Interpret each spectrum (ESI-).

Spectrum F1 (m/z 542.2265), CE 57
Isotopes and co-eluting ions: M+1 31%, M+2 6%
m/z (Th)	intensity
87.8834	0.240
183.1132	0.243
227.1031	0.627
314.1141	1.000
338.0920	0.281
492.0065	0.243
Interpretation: Unassigned. It comes off at 1.9 min.

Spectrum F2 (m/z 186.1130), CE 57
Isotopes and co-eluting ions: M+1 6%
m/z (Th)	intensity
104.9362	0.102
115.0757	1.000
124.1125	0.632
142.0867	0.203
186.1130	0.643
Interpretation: Likely formula C9H17NO3 ([M-H]-, ion C9H16NO3-). Class: Carboxylic acids and derivatives. It comes off at 1.8 min.
Chance of each structure for C9H17NO3 [M-H]-: 4-methyl-2-(2-oxopropylamino)pentanoic acid, CC(=O)CNC(CC(C)C)C(=O)O, p=50% | 3-methyl-2-(2-oxopropylamino)pentanoic acid, CCC(C)C(NCC(C)=O)C(=O)O, p=5% | not listed, p=45%
Annotated peaks: m/z 186.1130 C9H16NO3- precursor | m/z 142.0867 C7H12NO2- (loss of C2H4O) | m/z 124.1125 C8H14N- (loss of CH2O3) | m/z 115.0757 C6H11O2- (loss of C3H5NO)

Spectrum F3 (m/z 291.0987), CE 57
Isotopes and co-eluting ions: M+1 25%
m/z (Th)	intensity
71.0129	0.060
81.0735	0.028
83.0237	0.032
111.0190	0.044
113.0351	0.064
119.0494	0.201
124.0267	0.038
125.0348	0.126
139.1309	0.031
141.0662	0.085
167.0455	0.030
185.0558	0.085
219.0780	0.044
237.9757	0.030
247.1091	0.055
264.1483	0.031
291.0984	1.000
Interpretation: Likely formula C14H16N2O5 ([M-H]-, ion C14H15N2O5-). Class: Carboxylic acids and derivatives. It comes off at 1.9 min.
Chance of each structure for C14H16N2O5 [M-H]-: O=C(O)CCC1NC(=O)C(Cc2ccc(O)cc2)NC1=O (in silico), p=21% | not listed, p=79%
Annotated peaks: m/z 291.0984 C14H15N2O5- precursor | m/z 247.1091 C13H15N2O3- (loss of CO2) | m/z 219.0780 C11H11N2O3- (loss of C3H4O2) | m/z 185.0558 C7H9N2O4- | m/z 167.0455 C7H7N2O3- | m/z 141.0662 C6H9N2O2- | m/z 125.0348 C5H5N2O2- | m/z 119.0494 C8H7O- | m/z 113.0351 C4H5N2O2- | m/z 111.0190 C4H3N2O2- | m/z 83.0237 C3H3N2O- | m/z 71.0129 C3H3O2-

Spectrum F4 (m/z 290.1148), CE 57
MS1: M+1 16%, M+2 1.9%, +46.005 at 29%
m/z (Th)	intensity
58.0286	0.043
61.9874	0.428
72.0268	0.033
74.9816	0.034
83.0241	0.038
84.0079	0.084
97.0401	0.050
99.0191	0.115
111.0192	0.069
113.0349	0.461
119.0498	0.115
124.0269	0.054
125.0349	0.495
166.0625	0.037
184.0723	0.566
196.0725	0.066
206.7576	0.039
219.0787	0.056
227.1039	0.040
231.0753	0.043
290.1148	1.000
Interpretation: The ion is C14H16N3O4-. Class: Carboxylic acids and derivatives. It comes off at 1.9 min.
Annotated peaks: m/z 290.1148 C14H16N3O4- precursor | m/z 231.0753 C12H11N2O3- (loss of C2H5NO) | m/z 196.0725 C8H10N3O3- (loss of C6H6O) | m/z 184.0723 C7H10N3O3- | m/z 125.0349 C5H5N2O2- | m/z 119.0498 C8H7O- | m/z 113.0349 C4H5N2O2- | m/z 111.0192 C4H3N2O2- | m/z 99.0191 C3H3N2O2- | m/z 97.0401 C4H5N2O- | m/z 84.0079 C3H2NO2- | m/z 83.0241 C3H3N2O- | m/z 58.0286 C2H4NO-

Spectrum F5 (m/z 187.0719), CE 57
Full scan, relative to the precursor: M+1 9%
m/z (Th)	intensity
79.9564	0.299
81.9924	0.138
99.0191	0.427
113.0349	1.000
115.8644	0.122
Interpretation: The ion is C7H11N2O4-. It comes off at 1.8 min.
Annotated peaks: m/z 113.0349 C4H5N2O2- (loss of C3H6O2) | m/z 99.0191 C3H3N2O2- (loss of C4H8O2) | m/z 81.9924 C3NO2-

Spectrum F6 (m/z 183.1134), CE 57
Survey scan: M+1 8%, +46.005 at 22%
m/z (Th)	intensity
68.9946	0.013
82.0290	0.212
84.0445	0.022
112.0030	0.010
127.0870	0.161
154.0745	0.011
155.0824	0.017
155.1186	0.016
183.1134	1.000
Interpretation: The ion is C9H15N2O2-. May be an in-source fragment. It comes off at 1.9 min.
Annotated peaks: m/z 183.1134 C9H15N2O2- precursor | m/z 155.1186 C8H15N2O- (loss of CO) | m/z 155.0824 C7H11N2O2- (loss of C2H4) | m/z 127.0870 C6H11N2O- (loss of C3H4O) | m/z 84.0445 C4H6NO- (loss of C5H9NO) | m/z 82.0290 C4H4NO-

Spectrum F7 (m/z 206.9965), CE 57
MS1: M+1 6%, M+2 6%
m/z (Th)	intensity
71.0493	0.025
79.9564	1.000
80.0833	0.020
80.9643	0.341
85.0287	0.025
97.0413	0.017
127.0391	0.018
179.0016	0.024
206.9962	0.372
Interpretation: Ion formula probably C6H7O6S-. It comes off at 1.7 min.
Annotated peaks: m/z 206.9962 C6H7O6S- precursor | m/z 80.9643 HO3S-

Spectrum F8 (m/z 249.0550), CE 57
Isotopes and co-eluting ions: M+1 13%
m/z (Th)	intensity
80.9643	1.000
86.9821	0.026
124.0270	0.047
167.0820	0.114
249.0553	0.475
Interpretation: Likely formula C8H14N2O5S ([M-H]-, ion C8H13N2O5S-). Class: Carboxylic acids and derivatives. It comes off at 1.8 min.
Chance of each structure for C8H14N2O5S [M-H]-: CC(C)C1NC(=O)C(CS(=O)(=O)O)NC1=O (in silico), p=16% | not listed, p=84%
Annotated peaks: m/z 249.0553 C8H13N2O5S- precursor | m/z 167.0820 C8H11N2O2- (loss of H2O3S) | m/z 80.9643 HO3S-

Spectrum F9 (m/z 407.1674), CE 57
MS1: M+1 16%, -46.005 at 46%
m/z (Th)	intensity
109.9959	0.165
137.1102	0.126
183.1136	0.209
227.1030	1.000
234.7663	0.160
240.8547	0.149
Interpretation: No annotation. It comes off at 1.9 min.

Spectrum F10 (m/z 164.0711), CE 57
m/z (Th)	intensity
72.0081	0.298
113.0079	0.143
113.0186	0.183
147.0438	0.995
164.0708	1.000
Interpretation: Likely formula C9H11NO2 ([M-H]-, ion C9H10NO2-). It comes off at 1.8 min.
Chance of each structure for C9H11NO2 [M-H]-: Phenylalanine, NC(Cc1ccccc1)C(=O)O, p=12% | not listed, p=88%
Annotated peaks: m/z 164.0708 C9H10NO2- precursor | m/z 147.0438 C9H7O2- (loss of NH3) | m/z 72.0081 C2H2NO2- (loss of C7H8)

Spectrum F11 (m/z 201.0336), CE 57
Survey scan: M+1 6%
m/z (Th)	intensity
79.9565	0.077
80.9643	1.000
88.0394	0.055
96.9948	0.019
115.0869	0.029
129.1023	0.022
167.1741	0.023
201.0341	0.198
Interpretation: Likely formula C7H10N2O3S ([M-H]-, ion C7H9N2O3S-). It comes off at 1.9 min.
Chance of each structure for C7H10N2O3S [M-H]-: (4-aminoanilino)methanesulfonic acid, Nc1ccc(NCS(=O)(=O)O)cc1, p=14% | (2,5-diaminophenyl)methanesulfonic acid, Nc1ccc(N)c(CS(=O)(=O)O)c1, p=7% | not listed, p=79%
Annotated peaks: m/z 201.0341 C7H9N2O3S- precursor | m/z 88.0394 C3H6NO2- | m/z 80.9643 HO3S-

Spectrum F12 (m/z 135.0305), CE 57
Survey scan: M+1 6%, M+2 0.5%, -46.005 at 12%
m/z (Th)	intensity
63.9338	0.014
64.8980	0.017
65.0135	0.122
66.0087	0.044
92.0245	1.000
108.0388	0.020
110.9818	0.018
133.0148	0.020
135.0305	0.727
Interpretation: The ion is C5H3N4O-. It comes off at 1.7 min.
Annotated peaks: m/z 135.0305 C5H3N4O- precursor | m/z 92.0245 C4H2N3- (loss of HNCO) | m/z 65.0135 C3HN2- (loss of C2H2N2O)

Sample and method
Acquired on: Thermo Q Exactive HF hybrid Orbitrap
Run type: medium control
Material: bacterial growth medium
Dose: 20 µM
Medium: Brain Heart Infusion
Sample: sample source: bacterial growth media; chromatography: HILIC; ACQUITY UPLC BEH Amide (150 x 2.1mm,1.7um)
Study: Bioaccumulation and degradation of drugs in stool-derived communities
